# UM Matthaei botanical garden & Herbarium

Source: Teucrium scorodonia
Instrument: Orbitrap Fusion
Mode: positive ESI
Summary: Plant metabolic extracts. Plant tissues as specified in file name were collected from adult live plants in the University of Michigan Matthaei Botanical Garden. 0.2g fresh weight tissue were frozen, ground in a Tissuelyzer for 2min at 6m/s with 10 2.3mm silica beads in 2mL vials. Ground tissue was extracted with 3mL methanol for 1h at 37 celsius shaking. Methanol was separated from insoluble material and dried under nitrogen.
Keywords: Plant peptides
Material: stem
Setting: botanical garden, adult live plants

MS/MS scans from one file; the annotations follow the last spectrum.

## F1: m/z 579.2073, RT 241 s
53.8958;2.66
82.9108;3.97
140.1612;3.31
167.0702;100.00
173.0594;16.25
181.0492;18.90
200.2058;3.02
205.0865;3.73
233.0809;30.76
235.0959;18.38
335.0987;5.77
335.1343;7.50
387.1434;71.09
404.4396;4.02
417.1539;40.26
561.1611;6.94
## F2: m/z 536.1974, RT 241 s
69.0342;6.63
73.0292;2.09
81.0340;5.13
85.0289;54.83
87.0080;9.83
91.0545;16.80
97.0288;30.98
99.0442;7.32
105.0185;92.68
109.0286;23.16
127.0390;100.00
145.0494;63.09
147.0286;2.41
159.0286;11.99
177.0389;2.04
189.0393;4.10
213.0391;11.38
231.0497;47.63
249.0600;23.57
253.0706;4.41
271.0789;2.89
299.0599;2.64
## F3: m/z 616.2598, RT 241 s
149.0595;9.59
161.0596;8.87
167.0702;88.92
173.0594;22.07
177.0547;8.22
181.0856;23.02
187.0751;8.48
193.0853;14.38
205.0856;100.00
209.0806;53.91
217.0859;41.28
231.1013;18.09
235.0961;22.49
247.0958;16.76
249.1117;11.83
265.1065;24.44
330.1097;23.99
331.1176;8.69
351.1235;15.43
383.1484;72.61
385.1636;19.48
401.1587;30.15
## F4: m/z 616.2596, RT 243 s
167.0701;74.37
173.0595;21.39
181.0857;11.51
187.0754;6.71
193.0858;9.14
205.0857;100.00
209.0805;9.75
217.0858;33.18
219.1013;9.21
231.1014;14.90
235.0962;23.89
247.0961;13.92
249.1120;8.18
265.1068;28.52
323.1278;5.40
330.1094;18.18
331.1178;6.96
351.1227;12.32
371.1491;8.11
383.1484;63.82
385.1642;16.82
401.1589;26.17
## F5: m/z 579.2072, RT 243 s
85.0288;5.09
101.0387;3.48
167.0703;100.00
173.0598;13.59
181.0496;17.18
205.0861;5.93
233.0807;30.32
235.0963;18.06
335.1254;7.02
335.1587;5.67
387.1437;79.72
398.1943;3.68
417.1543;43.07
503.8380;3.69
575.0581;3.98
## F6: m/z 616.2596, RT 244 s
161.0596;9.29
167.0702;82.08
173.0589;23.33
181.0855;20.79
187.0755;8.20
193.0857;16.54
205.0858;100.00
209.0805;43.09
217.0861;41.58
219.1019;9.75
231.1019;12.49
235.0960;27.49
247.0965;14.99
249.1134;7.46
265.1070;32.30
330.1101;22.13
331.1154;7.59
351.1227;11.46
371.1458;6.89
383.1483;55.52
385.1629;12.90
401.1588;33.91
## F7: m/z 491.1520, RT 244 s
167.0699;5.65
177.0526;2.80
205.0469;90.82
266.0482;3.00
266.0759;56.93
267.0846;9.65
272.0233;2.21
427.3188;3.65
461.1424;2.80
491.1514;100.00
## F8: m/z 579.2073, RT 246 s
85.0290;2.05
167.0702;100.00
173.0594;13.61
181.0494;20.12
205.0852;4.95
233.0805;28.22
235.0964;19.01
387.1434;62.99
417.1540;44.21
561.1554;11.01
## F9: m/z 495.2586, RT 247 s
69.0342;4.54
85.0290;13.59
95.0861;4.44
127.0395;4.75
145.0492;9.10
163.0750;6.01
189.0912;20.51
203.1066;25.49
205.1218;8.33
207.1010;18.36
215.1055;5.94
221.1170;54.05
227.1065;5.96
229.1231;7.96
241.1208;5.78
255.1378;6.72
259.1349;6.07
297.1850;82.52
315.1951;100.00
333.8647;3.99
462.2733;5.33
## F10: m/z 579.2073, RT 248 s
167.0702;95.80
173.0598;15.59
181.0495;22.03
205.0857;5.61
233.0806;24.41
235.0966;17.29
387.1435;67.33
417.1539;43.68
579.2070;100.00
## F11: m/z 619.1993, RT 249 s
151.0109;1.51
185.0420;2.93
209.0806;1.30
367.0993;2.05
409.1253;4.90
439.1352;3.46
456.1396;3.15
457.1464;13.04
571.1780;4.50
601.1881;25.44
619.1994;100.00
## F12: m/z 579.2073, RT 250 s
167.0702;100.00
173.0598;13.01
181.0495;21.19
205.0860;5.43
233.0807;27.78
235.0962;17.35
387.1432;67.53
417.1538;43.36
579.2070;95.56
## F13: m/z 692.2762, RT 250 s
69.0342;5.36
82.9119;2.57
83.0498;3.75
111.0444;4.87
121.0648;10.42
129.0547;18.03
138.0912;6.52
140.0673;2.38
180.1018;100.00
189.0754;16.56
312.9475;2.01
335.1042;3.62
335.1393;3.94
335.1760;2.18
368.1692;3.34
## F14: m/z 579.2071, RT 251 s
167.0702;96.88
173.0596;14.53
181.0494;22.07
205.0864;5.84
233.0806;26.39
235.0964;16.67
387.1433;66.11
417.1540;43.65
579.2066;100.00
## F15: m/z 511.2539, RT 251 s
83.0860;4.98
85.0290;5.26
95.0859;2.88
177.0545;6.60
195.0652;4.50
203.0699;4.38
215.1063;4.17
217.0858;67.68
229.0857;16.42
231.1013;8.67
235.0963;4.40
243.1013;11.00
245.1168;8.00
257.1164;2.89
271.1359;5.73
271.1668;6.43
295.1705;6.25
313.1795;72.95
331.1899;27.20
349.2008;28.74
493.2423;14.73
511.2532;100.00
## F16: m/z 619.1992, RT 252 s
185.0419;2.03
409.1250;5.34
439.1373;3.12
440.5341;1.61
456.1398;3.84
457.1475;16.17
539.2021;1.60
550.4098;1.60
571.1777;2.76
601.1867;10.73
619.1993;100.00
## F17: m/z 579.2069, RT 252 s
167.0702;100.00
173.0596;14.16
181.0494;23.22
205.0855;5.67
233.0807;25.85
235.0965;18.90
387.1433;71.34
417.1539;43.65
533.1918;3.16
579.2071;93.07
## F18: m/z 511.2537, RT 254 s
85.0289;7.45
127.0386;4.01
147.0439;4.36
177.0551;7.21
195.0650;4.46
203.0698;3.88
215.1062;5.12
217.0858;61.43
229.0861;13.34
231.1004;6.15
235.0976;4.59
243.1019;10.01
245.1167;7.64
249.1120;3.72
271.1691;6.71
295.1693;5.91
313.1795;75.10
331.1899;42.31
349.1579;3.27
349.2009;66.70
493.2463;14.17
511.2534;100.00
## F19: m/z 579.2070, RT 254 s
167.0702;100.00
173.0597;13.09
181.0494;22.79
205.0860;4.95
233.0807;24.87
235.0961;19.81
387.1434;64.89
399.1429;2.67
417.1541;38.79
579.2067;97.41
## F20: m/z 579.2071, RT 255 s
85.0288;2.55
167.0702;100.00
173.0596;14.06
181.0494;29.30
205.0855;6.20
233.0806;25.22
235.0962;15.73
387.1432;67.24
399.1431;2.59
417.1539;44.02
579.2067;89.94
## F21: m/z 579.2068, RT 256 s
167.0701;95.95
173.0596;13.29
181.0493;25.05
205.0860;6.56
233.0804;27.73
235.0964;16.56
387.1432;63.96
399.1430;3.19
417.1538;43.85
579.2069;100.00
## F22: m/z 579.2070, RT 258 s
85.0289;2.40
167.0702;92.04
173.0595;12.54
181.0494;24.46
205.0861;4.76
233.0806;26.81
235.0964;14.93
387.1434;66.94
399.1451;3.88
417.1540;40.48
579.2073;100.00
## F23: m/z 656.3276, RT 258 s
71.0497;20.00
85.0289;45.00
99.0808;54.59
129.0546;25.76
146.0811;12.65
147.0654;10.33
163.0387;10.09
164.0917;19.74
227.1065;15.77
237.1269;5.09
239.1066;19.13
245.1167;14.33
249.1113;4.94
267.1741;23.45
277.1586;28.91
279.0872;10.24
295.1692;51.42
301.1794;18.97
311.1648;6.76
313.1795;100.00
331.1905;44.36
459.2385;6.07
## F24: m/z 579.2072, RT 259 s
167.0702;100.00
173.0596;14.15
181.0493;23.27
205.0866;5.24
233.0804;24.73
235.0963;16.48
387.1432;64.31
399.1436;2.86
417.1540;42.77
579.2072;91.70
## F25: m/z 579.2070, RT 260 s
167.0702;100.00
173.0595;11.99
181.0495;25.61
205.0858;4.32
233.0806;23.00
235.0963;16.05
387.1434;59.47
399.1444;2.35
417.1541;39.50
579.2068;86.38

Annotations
F1 (579.2073): Ion formula C28H35O13+; adduct and structure open. Likely class: Lignan glycosides.
Peak assignments: 417.1539 = C22H25O8+; 387.1434 = C21H23O7+; 335.1343 = C14H23O9+; 335.0987 = C13H19O10+; 235.0959 = C13H15O4+; 233.0809 = C13H13O4+; 181.0492 = C9H9O4+; 173.0594 = C11H9O2+; 167.0702 = C9H11O3+
Structure candidates for C28H36O14 [M+H-H2O]+, most likely first: COc1cc(C2OCC3(OC4OC(CO)C(O)C(O)C4O)C(c4cc(OC)c(O)c(OC)c4)OCC23)cc(OC)c1O (15%); not listed (85%)
F2 (536.1974): C22H34NO14+; most likely C22H30O14 as [M+NH4]+. No structure assigned. Likely class: Organooxygen compounds.
Peak assignments: 253.0706 = C12H13O6+; 249.0600 = C9H13O8+; 231.0497 = C9H11O7+; 213.0391 = C9H9O6+; 189.0393 = C7H9O6+; 159.0286 = C6H7O5+; 145.0494 = C6H9O4+; 127.0390 = C6H7O3+; 109.0286 = C6H5O2+; 105.0185 = C3H5O4+; 99.0442 = C5H7O2+; 97.0288 = C5H5O2+; 91.0545 = C7H7+; 87.0080 = C3H3O3+; 85.0289 = C4H5O2+; 81.0340 = C5H5O+; 69.0342 = C4H5O+
F3 (616.2598): C28H42NO14+; most likely C28H38O14 as [M+NH4]+. No structure assigned. Likely class: Lignan glycosides.
Peak assignments: 331.1176 = C18H19O6+; 330.1097 = C18H18O6+•; 265.1065 = C14H17O5+; 249.1117 = C14H17O4+; 247.0958 = C14H15O4+; 235.0961 = C13H15O4+; 231.1013 = C14H15O3+; 217.0859 = C13H13O3+; 209.0806 = C11H13O4+; 205.0856 = C12H13O3+; 193.0853 = C11H13O3+; 187.0751 = C12H11O2+; 181.0856 = C10H13O3+; 177.0547 = C10H9O3+; 173.0594 = C11H9O2+; 167.0702 = C9H11O3+; 161.0596 = C10H9O2+; 149.0595 = C9H9O2+
F4 (616.2596): C28H42NO14+; most likely C28H38O14 as [M+NH4]+. No structure assigned. Likely class: Lignan glycosides.
Peak assignments: 331.1178 = C18H19O6+; 330.1094 = C18H18O6+•; 323.1278 = C20H19O4+; 265.1068 = C14H17O5+; 249.1120 = C14H17O4+; 247.0961 = C14H15O4+; 235.0962 = C13H15O4+; 231.1014 = C14H15O3+; 219.1013 = C13H15O3+; 217.0858 = C13H13O3+; 209.0805 = C11H13O4+; 205.0857 = C12H13O3+; 193.0858 = C11H13O3+; 187.0754 = C12H11O2+; 181.0857 = C10H13O3+; 173.0595 = C11H9O2+; 167.0701 = C9H11O3+
F5 (579.2072): Ion formula C28H35O13+; adduct and structure open. Likely class: Lignan glycosides.
Peak assignments: 417.1543 = C22H25O8+; 387.1437 = C21H23O7+; 235.0963 = C13H15O4+; 233.0807 = C13H13O4+; 205.0861 = C12H13O3+; 181.0496 = C9H9O4+; 173.0598 = C11H9O2+; 167.0703 = C9H11O3+; 85.0288 = C4H5O2+
F6 (616.2596): C28H42NO14+; most likely C28H38O14 as [M+NH4]+. No structure assigned. Likely class: Lignan glycosides.
Peak assignments: 330.1101 = C18H18O6+•; 265.1070 = C14H17O5+; 249.1134 = C14H17O4+; 247.0965 = C14H15O4+; 235.0960 = C13H15O4+; 231.1019 = C14H15O3+; 219.1019 = C13H15O3+; 217.0861 = C13H13O3+; 209.0805 = C11H13O4+; 205.0858 = C12H13O3+; 193.0857 = C11H13O3+; 187.0755 = C12H11O2+; 181.0855 = C10H13O3+; 167.0702 = C9H11O3+; 161.0596 = C10H9O2+
F7 (491.1520): C22H28NaO11+; most likely C22H28O11 as [M+Na]+. No structure assigned.
Peak assignments: 491.1514 = C22H28NaO11+ precursor; 267.0846 = C11H16NaO6+; 266.0759 = C11H15NaO6+•; 205.0469 = C9H10NaO4+; 167.0699 = C9H11O3+
Structure candidates for C22H28O11 [M+Na]+, most likely first: COc1cc(C(=O)C(CO)Oc2c(OC)cc(C(O)C(O)CO)cc2OC)cc(OC)c1O (in silico) (19%); not listed (81%)
F8 (579.2073): Ion formula C28H35O13+; adduct and structure open. Likely class: Lignan glycosides.
Peak assignments: 417.1540 = C22H25O8+; 387.1434 = C21H23O7+; 235.0964 = C13H15O4+; 233.0805 = C13H13O4+; 205.0852 = C12H13O3+; 181.0494 = C9H9O4+; 173.0594 = C11H9O2+; 167.0702 = C9H11O3+
F9 (495.2586): Ion formula C26H39O9+; adduct and structure open.
Peak assignments: 315.1951 = C20H27O3+; 297.1850 = C20H25O2+; 255.1378 = C17H19O2+; 229.1231 = C15H17O2+; 227.1065 = C15H15O2+; 221.1170 = C13H17O3+; 207.1010 = C12H15O3+; 205.1218 = C13H17O2+; 203.1066 = C13H15O2+; 189.0912 = C12H13O2+; 163.0750 = C10H11O2+; 145.0492 = C6H9O4+; 127.0395 = C6H7O3+; 95.0861 = C7H11+; 85.0290 = C4H5O2+; 69.0342 = C4H5O+
F10 (579.2073): Ion formula C28H35O13+; adduct and structure open. Likely class: Lignan glycosides.
Peak assignments: 579.2070 = C28H35O13+ precursor; 417.1539 = C22H25O8+; 387.1435 = C21H23O7+; 235.0966 = C13H15O4+; 233.0806 = C13H13O4+; 205.0857 = C12H13O3+; 181.0495 = C9H9O4+; 173.0598 = C11H9O2+; 167.0702 = C9H11O3+
F11 (619.1993): C28H36NaO14+; most likely C28H36O14 as [M+Na]+. No structure assigned.
Peak assignments: 619.1994 = C28H36NaO14+ precursor; 601.1881 = C28H34NaO13+ loss of H2O; 571.1780 = C27H32NaO12+ loss of CH4O2; 457.1464 = C22H26NaO9+; 456.1396 = C22H25NaO9+•; 439.1352 = C22H24NaO8+; 409.1253 = C21H22NaO7+; 367.0993 = C15H20NaO9+; 209.0806 = C11H13O4+; 185.0420 = C6H10NaO5+
Structure candidates for C28H36O14 [M+Na]+, most likely first: COc1cc(C(=O)C2COC(c3cc(OC)c(OC4OC(CO)C(O)C(O)C4O)c(OC)c3)C2CO)cc(OC)c1O (17%); COc1cc(C2OCC(C(=O)c3c(OC)cc(OC4OC(CO)C(O)C(O)C4O)cc3OC)C2CO)cc(OC)c1O (3%); not listed (80%)
F12 (579.2073): Ion formula C28H35O13+; adduct and structure open. Likely class: Lignan glycosides.
Peak assignments: 579.2070 = C28H35O13+ precursor; 417.1538 = C22H25O8+; 387.1432 = C21H23O7+; 235.0962 = C13H15O4+; 233.0807 = C13H13O4+; 205.0860 = C12H13O3+; 181.0495 = C9H9O4+; 173.0598 = C11H9O2+; 167.0702 = C9H11O3+
F13 (692.2762): Ion formula C30H46NO17+; adduct and structure open. Likely class: Organooxygen compounds.
Peak assignments: 189.0754 = C8H13O5+; 180.1018 = C10H14NO2+; 138.0912 = C8H12NO+; 129.0547 = C6H9O3+; 121.0648 = C8H9O+; 111.0444 = C6H7O2+; 69.0342 = C4H5O+
F14 (579.2071): Ion formula C28H35O13+; adduct and structure open. Likely class: Lignan glycosides.
Peak assignments: 579.2066 = C28H35O13+ precursor; 417.1540 = C22H25O8+; 387.1433 = C21H23O7+; 235.0964 = C13H15O4+; 233.0806 = C13H13O4+; 205.0864 = C12H13O3+; 181.0494 = C9H9O4+; 173.0596 = C11H9O2+; 167.0702 = C9H11O3+
F15 (511.2539): C26H39O10+; most likely C26H38O10 as [M+H]+. No structure assigned. Likely class: Prenol lipids.
Peak assignments: 511.2532 = C26H39O10+ precursor; 493.2423 = C26H37O9+ loss of H2O; 349.2008 = C20H29O5+; 331.1899 = C20H27O4+; 313.1795 = C20H25O3+; 245.1168 = C15H17O3+; 243.1013 = C15H15O3+; 235.0963 = C13H15O4+; 231.1013 = C14H15O3+; 229.0857 = C14H13O3+; 217.0858 = C13H13O3+; 215.1063 = C14H15O2+; 203.0699 = C12H11O3+; 195.0652 = C10H11O4+; 177.0545 = C10H9O3+; 85.0290 = C4H5O2+; 83.0860 = C6H11+
F16 (619.1992): C28H36NaO14+; most likely C28H36O14 as [M+Na]+. No structure assigned.
Peak assignments: 619.1993 = C28H36NaO14+ precursor; 601.1867 = C28H34NaO13+ loss of H2O; 571.1777 = C27H32NaO12+ loss of CH4O2; 457.1475 = C22H26NaO9+; 456.1398 = C22H25NaO9+•; 439.1373 = C22H24NaO8+; 409.1250 = C21H22NaO7+; 185.0419 = C6H10NaO5+
Structure candidates for C28H36O14 [M+Na]+, most likely first: COc1cc(C(=O)C2COC(c3cc(OC)c(OC4OC(CO)C(O)C(O)C4O)c(OC)c3)C2CO)cc(OC)c1O (17%); COc1cc(C2OCC(C(=O)c3c(OC)cc(OC4OC(CO)C(O)C(O)C4O)cc3OC)C2CO)cc(OC)c1O (3%); not listed (80%)
F17 (579.2069): Ion formula C28H35O13+; adduct and structure open. Likely class: Lignan glycosides.
Peak assignments: 579.2071 = C28H35O13+ precursor; 417.1539 = C22H25O8+; 387.1433 = C21H23O7+; 235.0965 = C13H15O4+; 233.0807 = C13H13O4+; 205.0855 = C12H13O3+; 181.0494 = C9H9O4+; 173.0596 = C11H9O2+; 167.0702 = C9H11O3+
Structure candidates for C28H36O14 [M+H-H2O]+, most likely first: COc1cc(C2OCC3(OC4OC(CO)C(O)C(O)C4O)C(c4cc(OC)c(O)c(OC)c4)OCC23)cc(OC)c1O (15%); not listed (85%)
F18 (511.2537): C26H39O10+; most likely C26H38O10 as [M+H]+. No structure assigned. Likely class: Prenol lipids.
Peak assignments: 511.2534 = C26H39O10+ precursor; 349.2009 = C20H29O5+; 331.1899 = C20H27O4+; 313.1795 = C20H25O3+; 271.1691 = C18H23O2+; 249.1120 = C14H17O4+; 245.1167 = C15H17O3+; 243.1019 = C15H15O3+; 235.0976 = C13H15O4+; 229.0861 = C14H13O3+; 217.0858 = C13H13O3+; 215.1062 = C14H15O2+; 203.0698 = C12H11O3+; 195.0650 = C10H11O4+; 177.0551 = C10H9O3+; 147.0439 = C9H7O2+; 127.0386 = C6H7O3+; 85.0289 = C4H5O2+
F19 (579.2070): Ion formula C28H35O13+; adduct and structure open. Likely class: Lignan glycosides.
Peak assignments: 579.2067 = C28H35O13+ precursor; 417.1541 = C22H25O8+; 387.1434 = C21H23O7+; 235.0961 = C13H15O4+; 233.0807 = C13H13O4+; 205.0860 = C12H13O3+; 181.0494 = C9H9O4+; 173.0597 = C11H9O2+; 167.0702 = C9H11O3+
F20 (579.2071): Ion formula C28H35O13+; adduct and structure open. Likely class: Lignan glycosides.
Peak assignments: 579.2067 = C28H35O13+ precursor; 417.1539 = C22H25O8+; 387.1432 = C21H23O7+; 235.0962 = C13H15O4+; 233.0806 = C13H13O4+; 205.0855 = C12H13O3+; 181.0494 = C9H9O4+; 173.0596 = C11H9O2+; 167.0702 = C9H11O3+
F21 (579.2068): Ion formula C28H35O13+; adduct and structure open. Likely class: Lignan glycosides.
Peak assignments: 579.2069 = C28H35O13+ precursor; 417.1538 = C22H25O8+; 387.1432 = C21H23O7+; 235.0964 = C13H15O4+; 233.0804 = C13H13O4+; 205.0860 = C12H13O3+; 181.0493 = C9H9O4+; 173.0596 = C11H9O2+; 167.0701 = C9H11O3+
Structure candidates for C28H36O14 [M+H-H2O]+, most likely first: COc1cc(C2OCC3(OC4OC(CO)C(O)C(O)C4O)C(c4cc(OC)c(O)c(OC)c4)OCC23)cc(OC)c1O (15%); not listed (85%)
F22 (579.2070): Ion formula C28H35O13+; adduct and structure open. Likely class: Lignan glycosides.
Peak assignments: 579.2073 = C28H35O13+ precursor; 417.1540 = C22H25O8+; 399.1451 = C22H23O7+; 387.1434 = C21H23O7+; 235.0964 = C13H15O4+; 233.0806 = C13H13O4+; 205.0861 = C12H13O3+; 181.0494 = C9H9O4+; 173.0595 = C11H9O2+; 167.0702 = C9H11O3+
F23 (656.3276): C32H50NO13+; most likely C32H46O13 as [M+NH4]+. No structure assigned. Likely class: Prenol lipids.
Peak assignments: 459.2385 = C26H35O7+; 331.1905 = C20H27O4+; 313.1795 = C20H25O3+; 311.1648 = C20H23O3+; 301.1794 = C19H25O3+; 295.1692 = C20H23O2+; 279.0872 = C14H15O6+; 277.1586 = C20H21O+; 267.1741 = C19H23O+; 249.1113 = C14H17O4+; 245.1167 = C15H17O3+; 239.1066 = C16H15O2+; 237.1269 = C17H17O+; 227.1065 = C15H15O2+; 164.0917 = C6H14NO4+; 163.0387 = C9H7O3+; 147.0654 = C6H11O4+; 129.0546 = C6H9O3+; 99.0808 = C6H11O+; 85.0289 = C4H5O2+; 71.0497 = C4H7O+
F24 (579.2072): Ion formula C28H35O13+; adduct and structure open. Likely class: Lignan glycosides.
Peak assignments: 579.2072 = C28H35O13+ precursor; 417.1540 = C22H25O8+; 387.1432 = C21H23O7+; 235.0963 = C13H15O4+; 233.0804 = C13H13O4+; 205.0866 = C12H13O3+; 181.0493 = C9H9O4+; 173.0596 = C11H9O2+; 167.0702 = C9H11O3+
F25 (579.2070): Ion formula C28H35O13+; adduct and structure open. Likely class: Lignan glycosides.
Peak assignments: 579.2068 = C28H35O13+ precursor; 417.1541 = C22H25O8+; 387.1434 = C21H23O7+; 235.0963 = C13H15O4+; 233.0806 = C13H13O4+; 205.0858 = C12H13O3+; 181.0495 = C9H9O4+; 173.0595 = C11H9O2+; 167.0702 = C9H11O3+
